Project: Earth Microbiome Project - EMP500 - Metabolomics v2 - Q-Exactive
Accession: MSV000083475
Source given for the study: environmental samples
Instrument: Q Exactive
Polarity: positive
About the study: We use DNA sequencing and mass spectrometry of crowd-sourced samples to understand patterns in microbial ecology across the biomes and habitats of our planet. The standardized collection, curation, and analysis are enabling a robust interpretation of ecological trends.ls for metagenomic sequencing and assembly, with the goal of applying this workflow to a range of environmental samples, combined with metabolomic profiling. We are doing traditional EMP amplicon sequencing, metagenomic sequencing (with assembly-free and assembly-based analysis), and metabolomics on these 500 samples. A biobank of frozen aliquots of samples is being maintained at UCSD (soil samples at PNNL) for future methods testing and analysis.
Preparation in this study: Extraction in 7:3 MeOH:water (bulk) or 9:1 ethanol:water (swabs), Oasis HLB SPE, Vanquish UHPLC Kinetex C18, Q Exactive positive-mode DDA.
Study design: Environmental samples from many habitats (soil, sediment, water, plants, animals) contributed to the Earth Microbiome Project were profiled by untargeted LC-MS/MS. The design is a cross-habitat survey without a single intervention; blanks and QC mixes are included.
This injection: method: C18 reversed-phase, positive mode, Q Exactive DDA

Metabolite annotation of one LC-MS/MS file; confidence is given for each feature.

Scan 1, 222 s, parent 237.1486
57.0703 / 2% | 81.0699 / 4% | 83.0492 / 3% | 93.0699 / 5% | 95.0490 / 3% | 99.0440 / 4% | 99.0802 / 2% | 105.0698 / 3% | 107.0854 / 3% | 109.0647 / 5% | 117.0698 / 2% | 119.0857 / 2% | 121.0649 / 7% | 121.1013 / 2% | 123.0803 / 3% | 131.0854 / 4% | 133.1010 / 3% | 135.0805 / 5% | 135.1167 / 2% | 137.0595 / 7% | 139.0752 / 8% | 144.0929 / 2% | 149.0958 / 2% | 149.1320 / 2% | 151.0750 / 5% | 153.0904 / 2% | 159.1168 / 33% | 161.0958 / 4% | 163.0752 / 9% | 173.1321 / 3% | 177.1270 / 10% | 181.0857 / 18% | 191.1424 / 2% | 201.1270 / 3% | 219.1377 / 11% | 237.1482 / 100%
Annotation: The ion is C14H21O3+.
Peak formulas, by exact mass: m/z 57.0703 C4H9+; m/z 81.0699 C6H9+; m/z 83.0492 C5H7O+; m/z 93.0699 C7H9+; m/z 95.0490 C6H7O+; m/z 99.0440 C5H7O2+; m/z 99.0802 C6H11O+; m/z 105.0698 C8H9+; m/z 107.0854 C8H11+; m/z 109.0647 C7H9O+; m/z 117.0698 C9H9+; m/z 119.0857 C9H11+; m/z 121.0649 C8H9O+; m/z 123.0803 C8H11O+; m/z 131.0854 C10H11+; m/z 135.0805 C9H11O+; m/z 137.0595 C8H9O2+; m/z 139.0752 C8H11O2+ loss of C6H10O; m/z 149.0958 C10H13O+ loss of C4H8O2; m/z 149.1320 C11H17+ loss of C3H4O3; m/z 151.0750 C9H11O2+ loss of C5H10O; m/z 153.0904 C9H13O2+ loss of C5H8O; m/z 159.1168 C12H15+ loss of C2H6O3; m/z 161.0958 C11H13O+ loss of C3H8O2; m/z 163.0752 C10H11O2+ loss of C4H10O; m/z 173.1321 C13H17+ loss of CH2O2 + H2O; m/z 177.1270 C12H17O+ loss of C2H4O2; m/z 181.0857 C10H13O3+ loss of C4H8; m/z 191.1424 C13H19O+ loss of CH2O2; m/z 201.1270 C14H17O+ loss of 2 H2O; m/z 219.1377 C14H19O2+ loss of H2O; m/z 237.1482 precursor

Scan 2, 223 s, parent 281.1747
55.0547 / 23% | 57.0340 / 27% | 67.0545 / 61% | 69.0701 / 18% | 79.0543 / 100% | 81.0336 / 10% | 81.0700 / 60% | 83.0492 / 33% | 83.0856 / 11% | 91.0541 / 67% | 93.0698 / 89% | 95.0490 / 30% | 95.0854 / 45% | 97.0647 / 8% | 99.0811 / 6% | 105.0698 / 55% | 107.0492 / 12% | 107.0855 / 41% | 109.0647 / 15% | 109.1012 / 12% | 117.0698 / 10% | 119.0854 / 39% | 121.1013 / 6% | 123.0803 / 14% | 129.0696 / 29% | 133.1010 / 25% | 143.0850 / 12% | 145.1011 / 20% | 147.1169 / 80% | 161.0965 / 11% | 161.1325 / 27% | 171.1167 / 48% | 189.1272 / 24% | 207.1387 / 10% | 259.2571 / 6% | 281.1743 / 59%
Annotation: The ion is C16H25O4+.
Peak formulas, by exact mass: m/z 55.0547 C4H7+; m/z 57.0340 C3H5O+; m/z 67.0545 C5H7+; m/z 69.0701 C5H9+; m/z 79.0543 C6H7+; m/z 81.0336 C5H5O+; m/z 81.0700 C6H9+; m/z 83.0492 C5H7O+; m/z 83.0856 C6H11+; m/z 91.0541 C7H7+; m/z 93.0698 C7H9+; m/z 95.0490 C6H7O+; m/z 95.0854 C7H11+; m/z 97.0647 C6H9O+; m/z 99.0811 C6H11O+; m/z 105.0698 C8H9+; m/z 107.0492 C7H7O+; m/z 107.0855 C8H11+; m/z 109.0647 C7H9O+; m/z 109.1012 C8H13+; m/z 117.0698 C9H9+; m/z 119.0854 C9H11+; m/z 123.0803 C8H11O+; m/z 129.0696 C10H9+; m/z 143.0850 C11H11+; m/z 145.1011 C11H13+; m/z 161.0965 C11H13O+; m/z 161.1325 C12H17+; m/z 171.1167 C13H15+; m/z 189.1272 C13H17O+ loss of C3H8O3; m/z 207.1387 C13H19O2+ loss of C3H6O2; m/z 281.1743 precursor

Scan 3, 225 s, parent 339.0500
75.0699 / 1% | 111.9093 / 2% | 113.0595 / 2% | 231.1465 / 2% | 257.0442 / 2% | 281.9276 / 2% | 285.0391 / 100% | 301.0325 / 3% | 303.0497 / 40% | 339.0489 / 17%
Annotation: Tentative composition C18H11O7+.
Peak formulas, by exact mass: m/z 285.0391 C15H9O6+ loss of C3H2O; m/z 339.0489 precursor

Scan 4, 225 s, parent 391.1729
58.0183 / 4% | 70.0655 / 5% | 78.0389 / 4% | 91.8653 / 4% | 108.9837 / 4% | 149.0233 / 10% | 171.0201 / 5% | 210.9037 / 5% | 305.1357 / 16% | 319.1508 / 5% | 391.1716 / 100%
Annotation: Unassigned.

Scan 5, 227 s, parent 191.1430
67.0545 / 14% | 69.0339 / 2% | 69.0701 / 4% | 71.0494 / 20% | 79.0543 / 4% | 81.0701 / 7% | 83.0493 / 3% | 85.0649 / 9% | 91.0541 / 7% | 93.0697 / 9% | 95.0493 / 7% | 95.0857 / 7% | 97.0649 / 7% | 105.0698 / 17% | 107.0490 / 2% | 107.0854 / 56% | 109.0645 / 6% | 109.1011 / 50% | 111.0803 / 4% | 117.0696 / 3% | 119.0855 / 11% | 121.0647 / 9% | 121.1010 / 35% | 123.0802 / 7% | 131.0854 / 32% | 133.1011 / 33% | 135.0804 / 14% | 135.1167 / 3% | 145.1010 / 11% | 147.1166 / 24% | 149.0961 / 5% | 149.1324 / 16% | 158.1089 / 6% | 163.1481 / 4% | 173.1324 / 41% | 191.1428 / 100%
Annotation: The ion is C13H19O+.
Peak formulas, by exact mass: m/z 67.0545 C5H7+; m/z 69.0339 C4H5O+; m/z 69.0701 C5H9+; m/z 71.0494 C4H7O+; m/z 79.0543 C6H7+; m/z 81.0701 C6H9+; m/z 83.0493 C5H7O+; m/z 85.0649 C5H9O+; m/z 91.0541 C7H7+; m/z 93.0697 C7H9+ loss of C6H10O; m/z 95.0493 C6H7O+ loss of C7H12; m/z 95.0857 C7H11+ loss of C6H8O; m/z 97.0649 C6H9O+ loss of C7H10; m/z 105.0698 C8H9+ loss of C5H10O; m/z 107.0854 C8H11+ loss of C5H8O; m/z 109.0645 C7H9O+ loss of C6H10; m/z 109.1011 C8H13+ loss of C5H6O; m/z 111.0803 C7H11O+ loss of C6H8; m/z 117.0696 C9H9+ loss of C4H10O; m/z 119.0855 C9H11+ loss of C4H8O; m/z 121.0647 C8H9O+ loss of C5H10; m/z 123.0802 C8H11O+ loss of C5H8; m/z 131.0854 C10H11+ loss of C3H8O; m/z 135.0804 C9H11O+ loss of C4H8; m/z 145.1010 C11H13+ loss of C2H6O; m/z 149.0961 C10H13O+ loss of C3H6; m/z 149.1324 C11H17+ loss of C2H2O; m/z 158.1089 C12H14+•; m/z 163.1481 C12H19+ loss of CO; m/z 173.1324 C13H17+ loss of H2O; m/z 191.1428 precursor

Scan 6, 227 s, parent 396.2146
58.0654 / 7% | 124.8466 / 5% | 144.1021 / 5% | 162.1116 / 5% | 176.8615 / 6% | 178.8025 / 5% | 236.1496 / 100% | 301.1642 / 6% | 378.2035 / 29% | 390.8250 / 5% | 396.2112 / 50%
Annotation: Unknown.

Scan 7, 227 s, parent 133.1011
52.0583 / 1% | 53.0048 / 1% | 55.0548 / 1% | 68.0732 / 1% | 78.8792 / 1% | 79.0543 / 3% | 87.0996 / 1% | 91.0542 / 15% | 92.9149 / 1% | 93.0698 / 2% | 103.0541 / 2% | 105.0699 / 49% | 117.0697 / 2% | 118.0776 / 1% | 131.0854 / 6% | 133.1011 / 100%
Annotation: The ion is C10H13+.
Peak formulas, by exact mass: m/z 79.0543 C6H7+ loss of C4H6; m/z 91.0542 C7H7+ loss of C3H6; m/z 93.0698 C7H9+ loss of C3H4; m/z 103.0541 C8H7+ loss of C2H6; m/z 105.0699 C8H9+ loss of C2H4

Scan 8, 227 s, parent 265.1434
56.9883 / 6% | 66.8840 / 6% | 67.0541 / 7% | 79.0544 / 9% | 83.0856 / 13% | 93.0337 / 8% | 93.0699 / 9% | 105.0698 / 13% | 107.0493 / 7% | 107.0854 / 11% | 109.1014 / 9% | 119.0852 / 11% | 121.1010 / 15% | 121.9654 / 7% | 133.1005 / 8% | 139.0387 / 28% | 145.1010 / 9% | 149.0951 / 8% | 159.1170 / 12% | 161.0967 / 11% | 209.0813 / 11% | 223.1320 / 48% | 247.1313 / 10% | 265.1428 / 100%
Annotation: The ion is C15H21O4+.
Peak formulas, by exact mass: m/z 67.0541 C5H7+; m/z 79.0544 C6H7+; m/z 83.0856 C6H11+; m/z 93.0337 C6H5O+; m/z 93.0699 C7H9+; m/z 105.0698 C8H9+; m/z 107.0493 C7H7O+; m/z 107.0854 C8H11+; m/z 109.1014 C8H13+; m/z 119.0852 C9H11+; m/z 139.0387 C7H7O3+; m/z 145.1010 C11H13+; m/z 149.0951 C10H13O+; m/z 159.1170 C12H15+; m/z 161.0967 C11H13O+; m/z 209.0813 C11H13O4+ loss of C4H8; m/z 223.1320 C13H19O3+ loss of C2H2O; m/z 265.1428 precursor

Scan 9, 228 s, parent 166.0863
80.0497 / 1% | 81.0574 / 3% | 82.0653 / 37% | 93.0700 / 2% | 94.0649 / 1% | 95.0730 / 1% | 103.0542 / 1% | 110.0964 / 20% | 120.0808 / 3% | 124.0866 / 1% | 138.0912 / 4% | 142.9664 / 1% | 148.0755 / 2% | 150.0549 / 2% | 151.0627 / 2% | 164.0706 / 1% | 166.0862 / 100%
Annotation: The ion is C9H12NO2+.
Peak formulas, by exact mass: m/z 82.0653 C5H8N+ loss of C4H4O2; m/z 93.0700 C7H9+ loss of C2H3NO2; m/z 110.0964 C7H12N+ loss of C2O2; m/z 120.0808 C8H10N+ loss of CH2O2; m/z 138.0912 C8H12NO+ loss of CO; m/z 148.0755 C9H10NO+ loss of H2O; m/z 150.0549 C8H8NO2+ loss of CH4; m/z 166.0862 precursor

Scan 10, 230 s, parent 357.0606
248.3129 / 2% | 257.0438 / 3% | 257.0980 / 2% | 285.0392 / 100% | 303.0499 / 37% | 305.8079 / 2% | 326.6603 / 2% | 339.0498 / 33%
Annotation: The ion is C18H13O8+.
Peak formulas, by exact mass: m/z 285.0392 C15H9O6+ loss of C3H4O2; m/z 303.0499 C15H11O7+ loss of C3H2O; m/z 339.0498 C18H11O7+ loss of H2O

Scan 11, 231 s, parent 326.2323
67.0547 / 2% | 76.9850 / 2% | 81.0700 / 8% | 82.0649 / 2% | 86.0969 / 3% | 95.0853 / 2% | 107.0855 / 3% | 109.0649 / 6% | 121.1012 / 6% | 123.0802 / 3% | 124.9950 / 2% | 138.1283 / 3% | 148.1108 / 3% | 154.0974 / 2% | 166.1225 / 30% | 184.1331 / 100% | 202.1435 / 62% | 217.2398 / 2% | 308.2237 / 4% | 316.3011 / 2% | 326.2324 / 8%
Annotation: The ion is C18H32NO4+.
Peak formulas, by exact mass: m/z 81.0700 C6H9+; m/z 109.0649 C7H9O+; m/z 166.1225 C10H16NO+; m/z 184.1331 C10H18NO2+; m/z 202.1435 C10H20NO3+; m/z 326.2324 precursor

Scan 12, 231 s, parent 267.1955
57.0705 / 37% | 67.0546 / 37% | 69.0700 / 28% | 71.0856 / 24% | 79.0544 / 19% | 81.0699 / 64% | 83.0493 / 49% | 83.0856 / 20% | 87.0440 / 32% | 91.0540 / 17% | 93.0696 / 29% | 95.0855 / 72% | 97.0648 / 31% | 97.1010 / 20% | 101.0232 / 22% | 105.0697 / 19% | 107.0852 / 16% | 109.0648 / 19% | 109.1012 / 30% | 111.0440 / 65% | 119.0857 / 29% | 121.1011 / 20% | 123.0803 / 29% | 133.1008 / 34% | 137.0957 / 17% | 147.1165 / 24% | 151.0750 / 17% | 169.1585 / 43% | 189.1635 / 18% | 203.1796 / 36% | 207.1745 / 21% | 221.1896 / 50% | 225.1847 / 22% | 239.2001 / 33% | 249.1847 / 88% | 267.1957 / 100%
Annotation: The ion is C16H27O3+.
Peak formulas, by exact mass: m/z 57.0705 C4H9+; m/z 67.0546 C5H7+; m/z 69.0700 C5H9+; m/z 71.0856 C5H11+; m/z 79.0544 C6H7+; m/z 81.0699 C6H9+; m/z 83.0493 C5H7O+; m/z 83.0856 C6H11+; m/z 87.0440 C4H7O2+; m/z 91.0540 C7H7+; m/z 93.0696 C7H9+; m/z 95.0855 C7H11+; m/z 97.0648 C6H9O+; m/z 97.1010 C7H13+; m/z 101.0232 C4H5O3+; m/z 105.0697 C8H9+; m/z 107.0852 C8H11+; m/z 109.0648 C7H9O+; m/z 109.1012 C8H13+; m/z 111.0440 C6H7O2+; m/z 119.0857 C9H11+; m/z 123.0803 C8H11O+; m/z 137.0957 C9H13O+; m/z 151.0750 C9H11O2+; m/z 169.1585 C11H21O+ loss of C5H6O2; m/z 189.1635 C14H21+ loss of C2H6O3; m/z 203.1796 C15H23+ loss of CH2O2 + H2O; m/z 207.1745 C14H23O+ loss of C2H4O2; m/z 221.1896 C15H25O+ loss of CH2O2; m/z 225.1847 C14H25O2+ loss of C2H2O; m/z 239.2001 C15H27O2+ loss of CO; m/z 249.1847 C16H25O2+ loss of H2O; m/z 267.1957 precursor

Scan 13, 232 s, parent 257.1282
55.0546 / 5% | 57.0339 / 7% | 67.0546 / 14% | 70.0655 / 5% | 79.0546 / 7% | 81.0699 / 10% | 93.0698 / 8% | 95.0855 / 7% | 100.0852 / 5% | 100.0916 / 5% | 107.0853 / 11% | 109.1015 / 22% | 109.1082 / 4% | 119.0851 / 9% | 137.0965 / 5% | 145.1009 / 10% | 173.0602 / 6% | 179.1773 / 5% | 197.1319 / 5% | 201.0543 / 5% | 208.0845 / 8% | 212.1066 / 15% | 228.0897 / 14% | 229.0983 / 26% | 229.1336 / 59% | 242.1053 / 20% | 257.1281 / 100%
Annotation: The ion is C15H17N2O2+.
Peak formulas, by exact mass: m/z 55.0546 C4H7+; m/z 57.0339 C3H5O+; m/z 67.0546 C5H7+; m/z 70.0655 C4H8N+; m/z 79.0546 C6H7+; m/z 81.0699 C6H9+; m/z 93.0698 C7H9+; m/z 95.0855 C7H11+; m/z 107.0853 C8H11+; m/z 109.1015 C8H13+; m/z 119.0851 C9H11+; m/z 137.0965 C9H13O+; m/z 145.1009 C11H13+; m/z 173.0602 C11H9O2+ loss of C4H8N2; m/z 212.1066 C14H14NO+ loss of CH3NO; m/z 228.0897 C13H12N2O2+•; m/z 229.1336 C14H17N2O+ loss of CO; m/z 242.1053 C14H14N2O2+•; m/z 257.1281 precursor

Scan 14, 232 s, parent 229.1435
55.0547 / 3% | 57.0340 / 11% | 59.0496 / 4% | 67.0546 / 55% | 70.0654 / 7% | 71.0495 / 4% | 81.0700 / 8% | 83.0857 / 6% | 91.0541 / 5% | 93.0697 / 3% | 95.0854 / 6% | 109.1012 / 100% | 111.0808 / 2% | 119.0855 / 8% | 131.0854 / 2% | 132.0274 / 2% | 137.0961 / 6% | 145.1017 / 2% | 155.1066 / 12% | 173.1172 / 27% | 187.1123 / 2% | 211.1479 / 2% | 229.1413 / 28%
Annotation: Likely formula C12H20O4 ([M+H]+, ion C12H21O4+).
Peak formulas, by exact mass: m/z 57.0340 C3H5O+; m/z 59.0496 C3H7O+; m/z 67.0546 C5H7+; m/z 71.0495 C4H7O+; m/z 81.0700 C6H9+; m/z 83.0857 C6H11+; m/z 91.0541 C7H7+; m/z 95.0854 C7H11+; m/z 109.1012 C8H13+; m/z 119.0855 C9H11+; m/z 137.0961 C9H13O+ loss of C3H8O3; m/z 155.1066 C9H15O2+ loss of C3H6O2; m/z 173.1172 C9H17O3+ loss of C3H4O; m/z 229.1413 precursor

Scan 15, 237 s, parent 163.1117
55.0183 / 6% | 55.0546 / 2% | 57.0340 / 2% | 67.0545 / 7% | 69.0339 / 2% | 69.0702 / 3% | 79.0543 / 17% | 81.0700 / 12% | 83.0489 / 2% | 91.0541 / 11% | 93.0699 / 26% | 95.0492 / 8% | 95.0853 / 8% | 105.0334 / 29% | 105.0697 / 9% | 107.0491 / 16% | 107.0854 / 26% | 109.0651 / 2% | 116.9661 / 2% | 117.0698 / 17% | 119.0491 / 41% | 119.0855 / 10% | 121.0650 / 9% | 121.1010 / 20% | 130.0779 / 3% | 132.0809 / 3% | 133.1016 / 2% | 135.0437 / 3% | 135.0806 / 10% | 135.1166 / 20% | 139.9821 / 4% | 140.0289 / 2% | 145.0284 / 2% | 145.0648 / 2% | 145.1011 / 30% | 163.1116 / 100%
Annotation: The ion is C11H15O+.
Peak formulas, by exact mass: m/z 55.0183 C3H3O+; m/z 55.0546 C4H7+; m/z 57.0340 C3H5O+; m/z 67.0545 C5H7+ loss of C6H8O; m/z 69.0339 C4H5O+ loss of C7H10; m/z 69.0702 C5H9+ loss of C6H6O; m/z 79.0543 C6H7+ loss of C5H8O; m/z 81.0700 C6H9+ loss of C5H6O; m/z 83.0489 C5H7O+ loss of C6H8; m/z 91.0541 C7H7+ loss of C4H8O; m/z 93.0699 C7H9+ loss of C4H6O; m/z 95.0492 C6H7O+ loss of C5H8; m/z 95.0853 C7H11+ loss of C4H4O; m/z 105.0334 C7H5O+ loss of C4H10; m/z 105.0697 C8H9+ loss of C3H6O; m/z 107.0491 C7H7O+ loss of C4H8; m/z 107.0854 C8H11+ loss of C3H4O; m/z 109.0651 C7H9O+ loss of C4H6; m/z 117.0698 C9H9+ loss of C2H6O; m/z 119.0491 C8H7O+ loss of C3H8; m/z 119.0855 C9H11+ loss of C2H4O; m/z 121.0650 C8H9O+ loss of C3H6; m/z 135.0806 C9H11O+ loss of C2H4; m/z 145.1011 C11H13+ loss of H2O; m/z 163.1116 precursor

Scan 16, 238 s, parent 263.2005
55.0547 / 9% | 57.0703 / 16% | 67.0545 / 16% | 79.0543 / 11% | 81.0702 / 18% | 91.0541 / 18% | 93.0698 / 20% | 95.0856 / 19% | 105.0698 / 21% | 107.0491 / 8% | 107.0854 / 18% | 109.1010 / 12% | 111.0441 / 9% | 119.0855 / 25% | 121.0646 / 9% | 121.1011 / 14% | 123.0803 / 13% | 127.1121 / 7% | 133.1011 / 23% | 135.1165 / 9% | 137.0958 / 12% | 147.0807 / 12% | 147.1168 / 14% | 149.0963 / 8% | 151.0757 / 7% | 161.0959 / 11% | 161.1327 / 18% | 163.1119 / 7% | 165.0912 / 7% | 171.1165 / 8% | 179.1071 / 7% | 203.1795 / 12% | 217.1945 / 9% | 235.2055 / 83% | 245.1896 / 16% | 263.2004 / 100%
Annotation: The ion is C17H27O2+.
Peak formulas, by exact mass: m/z 55.0547 C4H7+; m/z 57.0703 C4H9+; m/z 67.0545 C5H7+; m/z 79.0543 C6H7+; m/z 81.0702 C6H9+; m/z 91.0541 C7H7+; m/z 93.0698 C7H9+; m/z 95.0856 C7H11+; m/z 105.0698 C8H9+; m/z 107.0491 C7H7O+; m/z 107.0854 C8H11+; m/z 109.1010 C8H13+; m/z 111.0441 C6H7O2+; m/z 119.0855 C9H11+; m/z 121.0646 C8H9O+; m/z 123.0803 C8H11O+; m/z 127.1121 C8H15O+; m/z 137.0958 C9H13O+; m/z 147.0807 C10H11O+; m/z 149.0963 C10H13O+; m/z 151.0757 C9H11O2+; m/z 161.0959 C11H13O+; m/z 161.1327 C12H17+; m/z 163.1119 C11H15O+; m/z 165.0912 C10H13O2+ loss of C7H14; m/z 179.1071 C11H15O2+ loss of C6H12; m/z 203.1795 C15H23+ loss of C2H4O2; m/z 217.1945 C16H25+ loss of CH2O2; m/z 235.2055 C16H27O+ loss of CO; m/z 245.1896 C17H25O+ loss of H2O; m/z 263.2004 precursor

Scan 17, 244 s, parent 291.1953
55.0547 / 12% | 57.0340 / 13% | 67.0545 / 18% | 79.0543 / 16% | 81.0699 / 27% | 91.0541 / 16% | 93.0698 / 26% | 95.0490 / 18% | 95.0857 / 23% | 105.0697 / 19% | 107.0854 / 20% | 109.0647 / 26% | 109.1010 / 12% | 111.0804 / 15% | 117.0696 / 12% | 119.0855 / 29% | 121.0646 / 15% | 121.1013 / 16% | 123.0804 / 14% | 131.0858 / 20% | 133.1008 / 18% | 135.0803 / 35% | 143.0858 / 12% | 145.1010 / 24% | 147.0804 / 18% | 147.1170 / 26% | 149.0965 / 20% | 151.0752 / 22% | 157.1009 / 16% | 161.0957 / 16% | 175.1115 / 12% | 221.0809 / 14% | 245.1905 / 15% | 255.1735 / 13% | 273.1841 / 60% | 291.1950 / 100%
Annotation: The ion is C18H27O3+.
Peak formulas, by exact mass: m/z 55.0547 C4H7+; m/z 57.0340 C3H5O+; m/z 67.0545 C5H7+; m/z 79.0543 C6H7+; m/z 81.0699 C6H9+; m/z 91.0541 C7H7+; m/z 93.0698 C7H9+; m/z 95.0490 C6H7O+; m/z 95.0857 C7H11+; m/z 105.0697 C8H9+; m/z 107.0854 C8H11+; m/z 109.0647 C7H9O+; m/z 109.1010 C8H13+; m/z 111.0804 C7H11O+; m/z 117.0696 C9H9+; m/z 119.0855 C9H11+; m/z 121.0646 C8H9O+; m/z 123.0804 C8H11O+; m/z 131.0858 C10H11+; m/z 135.0803 C9H11O+; m/z 143.0858 C11H11+; m/z 145.1010 C11H13+; m/z 147.0804 C10H11O+; m/z 149.0965 C10H13O+; m/z 151.0752 C9H11O2+; m/z 157.1009 C12H13+; m/z 161.0957 C11H13O+; m/z 175.1115 C12H15O+; m/z 245.1905 C17H25O+ loss of CH2O2; m/z 255.1735 C18H23O+ loss of 2 H2O; m/z 273.1841 C18H25O2+ loss of H2O; m/z 291.1950 precursor

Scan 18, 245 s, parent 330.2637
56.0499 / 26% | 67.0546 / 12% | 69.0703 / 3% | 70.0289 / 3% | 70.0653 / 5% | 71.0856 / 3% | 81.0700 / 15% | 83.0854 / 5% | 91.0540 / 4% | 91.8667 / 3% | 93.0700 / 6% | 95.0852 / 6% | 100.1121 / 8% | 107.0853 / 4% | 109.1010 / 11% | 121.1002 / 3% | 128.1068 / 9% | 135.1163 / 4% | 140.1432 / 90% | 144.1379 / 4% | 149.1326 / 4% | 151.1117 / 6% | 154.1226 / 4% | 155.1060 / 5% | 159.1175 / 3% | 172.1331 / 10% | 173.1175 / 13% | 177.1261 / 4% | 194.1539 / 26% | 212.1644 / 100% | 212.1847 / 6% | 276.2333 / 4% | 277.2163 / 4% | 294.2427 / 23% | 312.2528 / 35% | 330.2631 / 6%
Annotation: Likely formula C18H35NO4 ([M+H]+, ion C18H36NO4+).
Peak formulas, by exact mass: m/z 56.0499 C3H6N+; m/z 67.0546 C5H7+; m/z 70.0653 C4H8N+; m/z 81.0700 C6H9+; m/z 83.0854 C6H11+; m/z 93.0700 C7H9+; m/z 95.0852 C7H11+; m/z 100.1121 C6H14N+; m/z 109.1010 C8H13+; m/z 128.1068 C7H14NO+; m/z 140.1432 C9H18N+; m/z 144.1379 C8H18NO+; m/z 149.1326 C11H17+; m/z 151.1117 C10H15O+; m/z 155.1060 C9H15O2+; m/z 172.1331 C9H18NO2+; m/z 173.1175 C9H17O3+; m/z 212.1644 C12H22NO2+; m/z 294.2427 C18H32NO2+ loss of 2 H2O; m/z 312.2528 C18H34NO3+ loss of H2O; m/z 330.2631 precursor
